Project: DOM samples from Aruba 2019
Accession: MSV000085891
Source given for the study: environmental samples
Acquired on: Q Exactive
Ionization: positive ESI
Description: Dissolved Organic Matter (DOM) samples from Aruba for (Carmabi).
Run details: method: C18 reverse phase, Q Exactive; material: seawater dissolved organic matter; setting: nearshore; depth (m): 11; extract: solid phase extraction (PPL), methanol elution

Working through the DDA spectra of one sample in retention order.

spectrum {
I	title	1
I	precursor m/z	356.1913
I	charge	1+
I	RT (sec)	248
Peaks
87.0446 (0.11) (C4H7O2+)
89.0602 (0.19) (C4H9O2+)
99.0445 (0.06) (C5H7O2+)
103.0394 (0.41) (C4H7O3+)
117.0549 (1.00) (C5H9O3+)
127.0755 (0.09) (C7H11O2+)
133.0860 (0.13) (C6H13O3+)
163.0965 (0.05) (C7H15O4+ loss of C7H15NO5)
249.1331 (0.07) (C11H21O6+ loss of C3H9NO3)
257.1174 (0.05)
275.1270 (0.08)
303.1217 (0.08)
321.1323 (0.12)
339.1436 (0.05)
}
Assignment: Likely formula C14H26O9 ([M+NH4]+, ion C14H30NO9+). Likely class: Carboxylic acids and derivatives.
Chance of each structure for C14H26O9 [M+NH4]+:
COC(=O)COCCOCCOCCOCCOCC(=O)OC 0.12
O=C(O)CCOCCOCCOCCOCCOCCC(=O)O 0.03
something else 0.85

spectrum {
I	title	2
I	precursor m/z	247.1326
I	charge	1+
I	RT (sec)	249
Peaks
95.0860 (0.32) (C7H11+ loss of C8H8O3)
109.0652 (0.13) (C7H9O+ loss of C8H10O2)
123.0807 (1.00) (C8H11O+ loss of C7H8O2)
124.0883 (0.44)
125.0599 (0.26) (C7H9O2+ loss of C8H10O)
159.1170 (0.12) (C12H15+ loss of C3H4O3)
166.0944 (0.24)
170.0892 (0.12)
173.0950 (0.12)
187.1114 (0.16) (C13H15O+ loss of C2H4O2)
201.1256 (0.21)
212.0998 (0.18)
229.0888 (0.12)
229.1250 (0.13)
}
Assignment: Ion formula C15H19O3+; adduct and structure open.

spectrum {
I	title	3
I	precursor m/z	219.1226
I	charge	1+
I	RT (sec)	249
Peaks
83.0497 (0.15) (C5H7O+ loss of C5H12O4)
101.0601 (1.00) (C5H9O2+ loss of C5H10O3)
111.0443 (0.78) (C6H7O2+ loss of C4H12O3)
123.0806 (0.05) (C8H11O+ loss of C2H8O4)
127.0950 (0.03)
129.0547 (0.93) (C6H9O3+ loss of C4H10O2)
145.1013 (0.03)
147.0652 (0.71) (C6H11O4+ loss of C4H8O)
151.0753 (0.07) (C9H11O2+ loss of CH8O3)
173.0999 (0.11)
}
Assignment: Likely formula C10H18O5 ([M+H]+, ion C10H19O5+).
Chance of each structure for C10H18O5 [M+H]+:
6-(2-hydroxybutoxy)-6-oxohexanoic acid, CCC(O)COC(=O)CCCCC(=O)O 0.14
6-(3-hydroxybutoxy)-6-oxohexanoic acid, CC(O)CCOC(=O)CCCCC(=O)O 0.06
AA-BD linear, O=C(O)CCCCC(=O)OCCCCO 0.05
something else 0.75
